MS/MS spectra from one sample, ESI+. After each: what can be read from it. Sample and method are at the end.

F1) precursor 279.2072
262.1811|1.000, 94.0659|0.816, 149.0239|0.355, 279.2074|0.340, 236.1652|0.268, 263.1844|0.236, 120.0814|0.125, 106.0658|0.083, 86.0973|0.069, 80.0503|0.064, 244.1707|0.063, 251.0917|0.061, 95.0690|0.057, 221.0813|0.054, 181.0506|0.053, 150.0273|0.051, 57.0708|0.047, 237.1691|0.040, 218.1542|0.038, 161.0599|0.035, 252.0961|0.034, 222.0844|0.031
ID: Ion formula C16H27N2O2+; adduct and structure open. Estimated probability 0.99. Observed at 11.2 min.
Peak assignments: m/z 57.0708 C4H9+; m/z 80.0503 C5H6N+; m/z 86.0973 C5H12N+; m/z 94.0659 C6H8N+; m/z 106.0658 C7H8N+; m/z 120.0814 C8H10N+; m/z 236.1652 C14H22NO2+; m/z 244.1707 C16H22NO+; m/z 262.1811 C16H24NO2+; m/z 279.2074 precursor

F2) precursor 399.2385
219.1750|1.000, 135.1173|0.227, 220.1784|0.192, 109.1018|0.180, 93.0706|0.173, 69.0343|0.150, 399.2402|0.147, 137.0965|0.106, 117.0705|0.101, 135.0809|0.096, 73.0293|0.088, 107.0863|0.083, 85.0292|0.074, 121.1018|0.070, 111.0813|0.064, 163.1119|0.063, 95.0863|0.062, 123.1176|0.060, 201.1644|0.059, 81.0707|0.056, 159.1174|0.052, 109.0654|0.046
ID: Ion C21H35O7+, likely [M+H]+ of C21H34O7; structure open. Likely class: Prenol lipids. Estimated probability 0.98. Observed at 11.3 min.
Peak assignments: m/z 69.0343 C4H5O+; m/z 73.0293 C3H5O2+; m/z 81.0707 C6H9+; m/z 85.0292 C4H5O2+; m/z 93.0706 C7H9+; m/z 95.0863 C7H11+; m/z 107.0863 C8H11+; m/z 109.0654 C7H9O+; m/z 109.1018 C8H13+; m/z 111.0813 C7H11O+; m/z 117.0705 C9H9+; m/z 121.1018 C9H13+; m/z 123.1176 C9H15+; m/z 135.0809 C9H11O+; m/z 135.1173 C10H15+; m/z 137.0965 C9H13O+; m/z 159.1174 C12H15+; m/z 163.1119 C11H15O+; m/z 201.1644 C15H21+; m/z 219.1750 C15H23O+; m/z 399.2402 precursor

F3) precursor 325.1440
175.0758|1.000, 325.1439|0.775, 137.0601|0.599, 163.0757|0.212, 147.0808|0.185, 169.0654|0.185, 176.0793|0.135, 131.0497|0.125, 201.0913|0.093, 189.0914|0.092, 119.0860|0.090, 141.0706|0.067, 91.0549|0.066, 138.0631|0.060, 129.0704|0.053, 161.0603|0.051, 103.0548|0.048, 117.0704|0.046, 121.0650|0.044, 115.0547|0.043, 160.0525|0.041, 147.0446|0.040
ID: Ion formula C20H21O4+; adduct and structure open. Estimated probability 0.99. Observed at 11.4 min.
Chance of each structure for C20H22O5 [M+H-H2O]+: COc1cc(C=CCOCC=Cc2ccc(O)c(OC)c2)ccc1O (0.10); COc1cc(C2CCc3cc(C=CCO)cc(OC)c3O2)ccc1O (0.05); not listed (0.85)
Peak assignments: m/z 91.0549 C7H7+; m/z 103.0548 C8H7+; m/z 115.0547 C9H7+; m/z 117.0704 C9H9+; m/z 119.0860 C9H11+; m/z 121.0650 C8H9O+; m/z 129.0704 C10H9+; m/z 131.0497 C9H7O+; m/z 137.0601 C8H9O2+; m/z 141.0706 C11H9+; m/z 147.0808 C10H11O+; m/z 161.0603 C10H9O2+; m/z 163.0757 C10H11O2+; m/z 169.0654 C12H9O+; m/z 175.0758 C11H11O2+; m/z 189.0914 C12H13O2+; m/z 201.0913 C13H13O2+; m/z 325.1439 precursor

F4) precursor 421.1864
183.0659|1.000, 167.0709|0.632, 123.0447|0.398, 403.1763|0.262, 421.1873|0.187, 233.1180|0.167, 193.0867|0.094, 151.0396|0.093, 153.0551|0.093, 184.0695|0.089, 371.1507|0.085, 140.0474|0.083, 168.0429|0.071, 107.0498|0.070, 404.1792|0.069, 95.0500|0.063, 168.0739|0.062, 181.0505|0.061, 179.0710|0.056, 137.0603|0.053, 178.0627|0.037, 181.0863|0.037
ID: Ion C22H29O8+, likely [M+H]+ of C22H28O8; structure open. Estimated probability 0.93. Observed at 11.4 min.
Chance of each structure for C22H28O8 [M+H]+: COc1cc(CC2COCC2Cc2cc(OC)c(O)c(OC)c2O)cc(OC)c1O (in silico) (0.16); not listed (0.84)
Peak assignments: m/z 95.0500 C6H7O+; m/z 107.0498 C7H7O+; m/z 123.0447 C7H7O2+; m/z 137.0603 C8H9O2+; m/z 151.0396 C8H7O3+; m/z 153.0551 C8H9O3+; m/z 167.0709 C9H11O3+; m/z 179.0710 C10H11O3+; m/z 181.0505 C9H9O4+; m/z 183.0659 C9H11O4+; m/z 193.0867 C11H13O3+; m/z 233.1180 C14H17O3+; m/z 371.1507 C21H23O6+; m/z 403.1763 C22H27O7+; m/z 421.1873 precursor

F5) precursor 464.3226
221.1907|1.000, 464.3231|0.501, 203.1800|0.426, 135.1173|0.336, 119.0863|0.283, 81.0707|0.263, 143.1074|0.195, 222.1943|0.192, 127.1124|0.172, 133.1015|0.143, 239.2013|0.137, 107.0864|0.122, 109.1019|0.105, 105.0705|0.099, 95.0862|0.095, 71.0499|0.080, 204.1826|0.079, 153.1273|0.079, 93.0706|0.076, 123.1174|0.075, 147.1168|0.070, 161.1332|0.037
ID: Ion C23H46NO8+, likely [M+NH4]+ of C23H42O8; structure open. Estimated probability 0.96. Observed at 11.5 min.
Peak assignments: m/z 71.0499 C4H7O+; m/z 81.0707 C6H9+; m/z 93.0706 C7H9+; m/z 95.0862 C7H11+; m/z 105.0705 C8H9+; m/z 107.0864 C8H11+; m/z 109.1019 C8H13+; m/z 119.0863 C9H11+; m/z 123.1174 C9H15+; m/z 127.1124 C8H15O+; m/z 133.1015 C10H13+; m/z 135.1173 C10H15+; m/z 143.1074 C8H15O2+; m/z 147.1168 C11H15+; m/z 153.1273 C10H17O+; m/z 203.1800 C15H23+; m/z 221.1907 C15H25O+; m/z 239.2013 C15H27O2+; m/z 464.3231 precursor

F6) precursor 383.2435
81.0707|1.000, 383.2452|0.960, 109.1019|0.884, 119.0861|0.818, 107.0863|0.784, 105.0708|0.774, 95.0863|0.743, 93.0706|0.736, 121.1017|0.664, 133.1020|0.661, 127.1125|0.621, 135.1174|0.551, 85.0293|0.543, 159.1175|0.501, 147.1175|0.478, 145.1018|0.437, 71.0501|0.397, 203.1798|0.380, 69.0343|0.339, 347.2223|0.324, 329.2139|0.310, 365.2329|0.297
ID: Ion formula C21H35O6+; adduct and structure open. Likely class: Prenol lipids. Estimated probability 0.99. Observed at 11.5 min.
Peak assignments: m/z 69.0343 C4H5O+; m/z 71.0501 C4H7O+; m/z 81.0707 C6H9+; m/z 85.0293 C4H5O2+; m/z 93.0706 C7H9+; m/z 95.0863 C7H11+; m/z 105.0708 C8H9+; m/z 107.0863 C8H11+; m/z 109.1019 C8H13+; m/z 119.0861 C9H11+; m/z 121.1017 C9H13+; m/z 127.1125 C8H15O+; m/z 133.1020 C10H13+; m/z 135.1174 C10H15+; m/z 145.1018 C11H13+; m/z 147.1175 C11H15+; m/z 159.1175 C12H15+; m/z 203.1798 C15H23+; m/z 329.2139 C21H29O3+; m/z 383.2452 precursor

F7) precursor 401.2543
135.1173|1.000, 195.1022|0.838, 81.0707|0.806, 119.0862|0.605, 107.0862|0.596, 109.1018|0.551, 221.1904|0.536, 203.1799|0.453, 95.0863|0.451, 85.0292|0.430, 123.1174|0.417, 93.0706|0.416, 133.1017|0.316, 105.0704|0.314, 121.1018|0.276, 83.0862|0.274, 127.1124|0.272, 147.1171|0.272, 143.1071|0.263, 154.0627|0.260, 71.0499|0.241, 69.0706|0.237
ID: Ion C21H37O7+, likely [M+H]+ of C21H36O7; structure open. Estimated probability 0.74. Observed at 11.5 min.
Peak assignments: m/z 69.0706 C5H9+; m/z 71.0499 C4H7O+; m/z 81.0707 C6H9+; m/z 83.0862 C6H11+; m/z 85.0292 C4H5O2+; m/z 93.0706 C7H9+; m/z 95.0863 C7H11+; m/z 105.0704 C8H9+; m/z 107.0862 C8H11+; m/z 109.1018 C8H13+; m/z 119.0862 C9H11+; m/z 121.1018 C9H13+; m/z 123.1174 C9H15+; m/z 127.1124 C8H15O+; m/z 133.1017 C10H13+; m/z 135.1173 C10H15+; m/z 143.1071 C8H15O2+; m/z 147.1171 C11H15+; m/z 154.0627 C8H10O3+•; m/z 195.1022 C11H15O3+; m/z 203.1799 C15H23+; m/z 221.1904 C15H25O+

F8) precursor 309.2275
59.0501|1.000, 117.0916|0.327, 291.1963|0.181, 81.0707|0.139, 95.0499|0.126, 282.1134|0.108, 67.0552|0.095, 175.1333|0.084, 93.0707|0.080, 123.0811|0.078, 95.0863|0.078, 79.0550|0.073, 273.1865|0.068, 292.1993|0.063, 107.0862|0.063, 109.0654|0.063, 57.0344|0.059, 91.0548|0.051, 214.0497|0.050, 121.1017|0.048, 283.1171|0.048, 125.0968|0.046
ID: Ion C15H33O6+, likely [M+H]+ of C15H32O6; structure open. Likely class: Organooxygen compounds. Estimated probability 0.98. Observed at 11.5 min.
Chance of each structure for C15H32O6 [M+H]+: PPG (5), CC(O)COC(C)COC(C)COC(C)COC(C)CO (0.15); not listed (0.85)
Peak assignments: m/z 57.0344 C3H5O+; m/z 59.0501 C3H7O+; m/z 67.0552 C5H7+; m/z 79.0550 C6H7+; m/z 81.0707 C6H9+; m/z 91.0548 C7H7+; m/z 93.0707 C7H9+; m/z 95.0499 C6H7O+; m/z 95.0863 C7H11+; m/z 107.0862 C8H11+; m/z 109.0654 C7H9O+; m/z 117.0916 C6H13O2+; m/z 121.1017 C9H13+; m/z 123.0811 C8H11O+; m/z 125.0968 C8H13O+; m/z 175.1333 C9H19O3+

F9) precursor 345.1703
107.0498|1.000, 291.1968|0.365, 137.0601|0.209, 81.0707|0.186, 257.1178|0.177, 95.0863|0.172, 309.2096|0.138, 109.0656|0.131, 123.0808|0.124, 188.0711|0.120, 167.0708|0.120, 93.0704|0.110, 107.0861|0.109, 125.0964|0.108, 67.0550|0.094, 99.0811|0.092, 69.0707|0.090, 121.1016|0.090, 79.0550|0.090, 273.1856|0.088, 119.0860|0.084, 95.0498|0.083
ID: Ion C20H25O5+, likely [M+H]+ of C20H24O5; structure open. Estimated probability 0.93. Observed at 11.6 min.
Peak assignments: m/z 67.0550 C5H7+; m/z 69.0707 C5H9+; m/z 79.0550 C6H7+; m/z 81.0707 C6H9+; m/z 93.0704 C7H9+; m/z 95.0498 C6H7O+; m/z 95.0863 C7H11+; m/z 99.0811 C6H11O+; m/z 107.0498 C7H7O+; m/z 107.0861 C8H11+; m/z 109.0656 C7H9O+; m/z 119.0860 C9H11+; m/z 121.1016 C9H13+; m/z 123.0808 C8H11O+; m/z 125.0964 C8H13O+; m/z 137.0601 C8H9O2+; m/z 167.0708 C9H11O3+; m/z 257.1178 C16H17O3+; m/z 273.1856 C18H25O2+

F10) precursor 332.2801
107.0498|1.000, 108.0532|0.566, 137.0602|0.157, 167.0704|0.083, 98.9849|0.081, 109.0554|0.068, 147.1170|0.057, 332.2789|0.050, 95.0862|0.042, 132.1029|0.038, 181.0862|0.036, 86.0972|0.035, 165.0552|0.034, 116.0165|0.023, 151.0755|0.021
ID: No confident match or formula. Observed at 11.6 min.

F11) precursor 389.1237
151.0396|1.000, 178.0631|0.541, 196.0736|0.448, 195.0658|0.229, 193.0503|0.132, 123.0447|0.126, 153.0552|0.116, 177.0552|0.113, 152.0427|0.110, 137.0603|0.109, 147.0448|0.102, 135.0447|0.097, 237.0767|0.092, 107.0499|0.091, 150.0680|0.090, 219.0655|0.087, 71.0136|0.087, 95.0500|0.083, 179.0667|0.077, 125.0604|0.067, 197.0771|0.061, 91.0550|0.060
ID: Ion C20H21O8+, likely [M+H]+ of C20H20O8; structure open. Estimated probability 0.82. Observed at 11.6 min.
Chance of each structure for C20H20O8 [M+H]+: COc1cc(C2Oc3cc(C=CC=O)cc(OC)c3OC2CO)cc(O)c1O (0.27); not listed (0.73)
Peak assignments: m/z 71.0136 C3H3O2+; m/z 91.0550 C7H7+; m/z 95.0500 C6H7O+; m/z 107.0499 C7H7O+; m/z 123.0447 C7H7O2+; m/z 125.0604 C7H9O2+; m/z 135.0447 C8H7O2+; m/z 137.0603 C8H9O2+; m/z 147.0448 C9H7O2+; m/z 151.0396 C8H7O3+; m/z 153.0552 C8H9O3+; m/z 177.0552 C10H9O3+; m/z 178.0631 C10H10O3+•; m/z 193.0503 C10H9O4+; m/z 195.0658 C10H11O4+; m/z 196.0736 C10H12O4+•; m/z 219.0655 C12H11O4+; m/z 237.0767 C12H13O5+

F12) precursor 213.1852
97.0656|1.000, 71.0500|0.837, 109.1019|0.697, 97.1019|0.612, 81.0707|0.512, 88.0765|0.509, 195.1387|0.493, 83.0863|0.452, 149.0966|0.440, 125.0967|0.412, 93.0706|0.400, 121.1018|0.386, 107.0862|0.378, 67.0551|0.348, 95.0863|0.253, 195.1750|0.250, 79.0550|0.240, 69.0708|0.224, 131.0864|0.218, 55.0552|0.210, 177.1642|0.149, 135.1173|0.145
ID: Ion C13H25O2+, likely [M+H]+ of C13H24O2; structure open. Estimated probability 0.97. Observed at 11.6 min.
Peak assignments: m/z 55.0552 C4H7+; m/z 67.0551 C5H7+; m/z 69.0708 C5H9+; m/z 71.0500 C4H7O+; m/z 79.0550 C6H7+; m/z 81.0707 C6H9+; m/z 83.0863 C6H11+; m/z 93.0706 C7H9+; m/z 95.0863 C7H11+; m/z 97.0656 C6H9O+; m/z 97.1019 C7H13+; m/z 107.0862 C8H11+; m/z 109.1019 C8H13+; m/z 125.0967 C8H13O+; m/z 135.1173 C10H15+; m/z 177.1642 C13H21+; m/z 195.1750 C13H23O+

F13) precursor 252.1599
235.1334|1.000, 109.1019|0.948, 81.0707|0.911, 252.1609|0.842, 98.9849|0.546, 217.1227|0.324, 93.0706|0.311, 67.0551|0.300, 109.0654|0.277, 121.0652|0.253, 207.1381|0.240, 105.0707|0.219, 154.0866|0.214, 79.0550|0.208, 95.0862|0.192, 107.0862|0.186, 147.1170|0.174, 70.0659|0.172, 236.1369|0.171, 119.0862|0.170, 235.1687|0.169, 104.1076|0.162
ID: Ion formula C14H22NO3+; adduct and structure open. Estimated probability 0.99. Observed at 11.7 min.
Peak assignments: m/z 67.0551 C5H7+; m/z 79.0550 C6H7+; m/z 81.0707 C6H9+; m/z 93.0706 C7H9+; m/z 95.0862 C7H11+; m/z 105.0707 C8H9+; m/z 107.0862 C8H11+; m/z 109.0654 C7H9O+; m/z 109.1019 C8H13+; m/z 119.0862 C9H11+; m/z 121.0652 C8H9O+; m/z 147.1170 C11H15+; m/z 154.0866 C8H12NO2+; m/z 217.1227 C14H17O2+; m/z 235.1334 C14H19O3+; m/z 252.1609 precursor

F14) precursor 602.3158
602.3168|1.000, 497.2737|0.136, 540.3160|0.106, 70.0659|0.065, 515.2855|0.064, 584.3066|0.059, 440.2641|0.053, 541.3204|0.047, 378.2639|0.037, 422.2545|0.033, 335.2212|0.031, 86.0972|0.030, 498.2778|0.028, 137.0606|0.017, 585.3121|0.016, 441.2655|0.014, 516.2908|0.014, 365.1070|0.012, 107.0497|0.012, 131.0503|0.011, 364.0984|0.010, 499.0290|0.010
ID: Ion formula C27H49NNaO12+; adduct and structure open. This ion alone may not settle the call. Estimated probability 0.93. Observed at 11.7 min.
Peak assignments: m/z 70.0659 C4H8N+; m/z 86.0972 C5H12N+; m/z 107.0497 C7H7O+; m/z 131.0503 C9H7O+; m/z 137.0606 C8H9O2+; m/z 335.2212 C18H32NaO4+; m/z 365.1070 C12H22NaO11+; m/z 378.2639 C20H37NNaO4+; m/z 422.2545 C21H37NNaO6+; m/z 440.2641 C21H39NNaO7+; m/z 497.2737 C24H42NaO9+; m/z 515.2855 C24H44NaO10+; m/z 540.3160 C26H47NNaO9+; m/z 584.3066 C27H47NNaO11+; m/z 602.3168 precursor

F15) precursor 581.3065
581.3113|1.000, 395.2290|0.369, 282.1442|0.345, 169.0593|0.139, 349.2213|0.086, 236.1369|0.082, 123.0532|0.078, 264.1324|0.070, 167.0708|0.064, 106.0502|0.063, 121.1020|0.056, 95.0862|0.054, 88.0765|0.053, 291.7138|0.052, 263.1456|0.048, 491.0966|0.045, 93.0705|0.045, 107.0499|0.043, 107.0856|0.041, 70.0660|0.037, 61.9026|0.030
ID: Ion C28H42N6NaO6+, likely [M+Na]+ of C28H42N6O6; structure open. This ion alone may not settle the call. Estimated probability 0.91. Observed at 11.7 min.
Peak assignments: m/z 70.0660 C4H8N+; m/z 88.0765 C4H10NO+; m/z 93.0705 C7H9+; m/z 95.0862 C7H11+; m/z 106.0502 C3H8NO3+; m/z 107.0499 C7H7O+; m/z 107.0856 C8H11+; m/z 121.1020 C9H13+; m/z 123.0532 C4H8N2NaO+; m/z 167.0708 C9H11O3+; m/z 169.0593 C5H10N2NaO3+; m/z 236.1369 C7H18N5O4+; m/z 263.1456 C6H20N6NaO4+; m/z 264.1324 C8H18N5O5+; m/z 282.1442 C11H21N3NaO4+; m/z 349.2213 C13H29N6O5+; m/z 395.2290 C17H32N4NaO5+; m/z 581.3113 precursor

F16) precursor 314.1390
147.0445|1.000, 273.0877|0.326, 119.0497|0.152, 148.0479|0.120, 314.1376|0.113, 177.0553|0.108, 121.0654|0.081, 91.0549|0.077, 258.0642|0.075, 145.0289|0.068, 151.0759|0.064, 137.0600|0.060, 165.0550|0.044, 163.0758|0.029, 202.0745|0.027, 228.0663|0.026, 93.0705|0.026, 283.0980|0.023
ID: Ion formula C18H20NO4+; adduct and structure open. Estimated probability 0.99. Observed at 11.7 min.
Peak assignments: m/z 91.0549 C7H7+; m/z 119.0497 C8H7O+; m/z 121.0654 C8H9O+; m/z 137.0600 C8H9O2+; m/z 145.0289 C9H5O2+; m/z 147.0445 C9H7O2+; m/z 151.0759 C9H11O2+; m/z 165.0550 C9H9O3+; m/z 177.0553 C10H9O3+; m/z 314.1376 precursor

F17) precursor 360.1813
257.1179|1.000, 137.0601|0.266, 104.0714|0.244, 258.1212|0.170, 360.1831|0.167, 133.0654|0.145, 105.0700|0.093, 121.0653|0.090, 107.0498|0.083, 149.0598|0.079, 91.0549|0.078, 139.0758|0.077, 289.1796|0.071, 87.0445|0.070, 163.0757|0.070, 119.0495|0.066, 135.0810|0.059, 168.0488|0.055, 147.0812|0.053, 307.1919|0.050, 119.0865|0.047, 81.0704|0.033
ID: Ion formula C20H26NO5+; adduct and structure open. Estimated probability 0.94. Observed at 11.7 min.
Peak assignments: m/z 87.0445 C4H7O2+; m/z 91.0549 C7H7+; m/z 104.0714 C4H10NO2+; m/z 105.0700 C8H9+; m/z 107.0498 C7H7O+; m/z 119.0495 C8H7O+; m/z 119.0865 C9H11+; m/z 121.0653 C8H9O+; m/z 133.0654 C9H9O+; m/z 135.0810 C9H11O+; m/z 137.0601 C8H9O2+; m/z 139.0758 C8H11O2+; m/z 147.0812 C10H11O+; m/z 149.0598 C9H9O2+; m/z 163.0757 C10H11O2+; m/z 257.1179 C16H17O3+; m/z 360.1831 precursor

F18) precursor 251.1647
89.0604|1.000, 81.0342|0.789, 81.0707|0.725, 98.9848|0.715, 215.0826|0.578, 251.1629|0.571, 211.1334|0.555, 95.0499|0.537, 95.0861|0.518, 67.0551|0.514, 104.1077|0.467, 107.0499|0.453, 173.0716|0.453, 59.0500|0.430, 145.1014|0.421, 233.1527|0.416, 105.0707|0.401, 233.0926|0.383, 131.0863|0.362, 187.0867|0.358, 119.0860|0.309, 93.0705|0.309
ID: Ion C15H23O3+, likely [M+H]+ of C15H22O3; structure open. Estimated probability 0.96. Observed at 11.8 min.
Peak assignments: m/z 59.0500 C3H7O+; m/z 67.0551 C5H7+; m/z 81.0342 C5H5O+; m/z 81.0707 C6H9+; m/z 93.0705 C7H9+; m/z 95.0499 C6H7O+; m/z 95.0861 C7H11+; m/z 105.0707 C8H9+; m/z 107.0499 C7H7O+; m/z 119.0860 C9H11+; m/z 131.0863 C10H11+; m/z 145.1014 C11H13+; m/z 211.1334 C12H19O3+; m/z 251.1629 precursor

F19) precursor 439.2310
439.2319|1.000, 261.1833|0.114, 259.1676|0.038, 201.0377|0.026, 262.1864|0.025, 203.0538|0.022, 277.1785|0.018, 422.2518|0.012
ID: Ion C21H36NaO8+, likely [M+Na]+ of C21H36O8; structure open. Estimated probability 0.98. Observed at 11.8 min.
Peak assignments: m/z 201.0377 C6H10NaO6+; m/z 203.0538 C6H12NaO6+; m/z 259.1676 C15H24NaO2+; m/z 261.1833 C15H26NaO2+; m/z 277.1785 C15H26NaO3+; m/z 439.2319 precursor

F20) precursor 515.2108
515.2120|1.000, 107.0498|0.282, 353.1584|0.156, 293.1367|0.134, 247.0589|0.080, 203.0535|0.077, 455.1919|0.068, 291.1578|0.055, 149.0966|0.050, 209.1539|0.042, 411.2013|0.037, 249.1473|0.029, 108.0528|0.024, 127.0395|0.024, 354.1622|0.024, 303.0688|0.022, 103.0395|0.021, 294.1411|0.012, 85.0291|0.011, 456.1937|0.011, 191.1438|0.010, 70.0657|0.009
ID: Ion C22H36NaO12+, likely [M+Na]+ of C22H36O12; structure open. Estimated probability 0.99. Observed at 11.9 min.
Peak assignments: m/z 103.0395 C4H7O3+; m/z 107.0498 C7H7O+; m/z 127.0395 C6H7O3+; m/z 149.0966 C10H13O+; m/z 203.0535 C6H12NaO6+; m/z 209.1539 C13H21O2+; m/z 247.0589 C11H12NaO5+; m/z 249.1473 C13H22NaO3+; m/z 291.1578 C15H24NaO4+; m/z 293.1367 C14H22NaO5+; m/z 353.1584 C16H26NaO7+; m/z 411.2013 C19H32NaO8+; m/z 455.1919 C20H32NaO10+; m/z 515.2120 precursor

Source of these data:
Organism: Cyrtopodium glutiniferum
MS platform: Q Exactive Plus
Preparation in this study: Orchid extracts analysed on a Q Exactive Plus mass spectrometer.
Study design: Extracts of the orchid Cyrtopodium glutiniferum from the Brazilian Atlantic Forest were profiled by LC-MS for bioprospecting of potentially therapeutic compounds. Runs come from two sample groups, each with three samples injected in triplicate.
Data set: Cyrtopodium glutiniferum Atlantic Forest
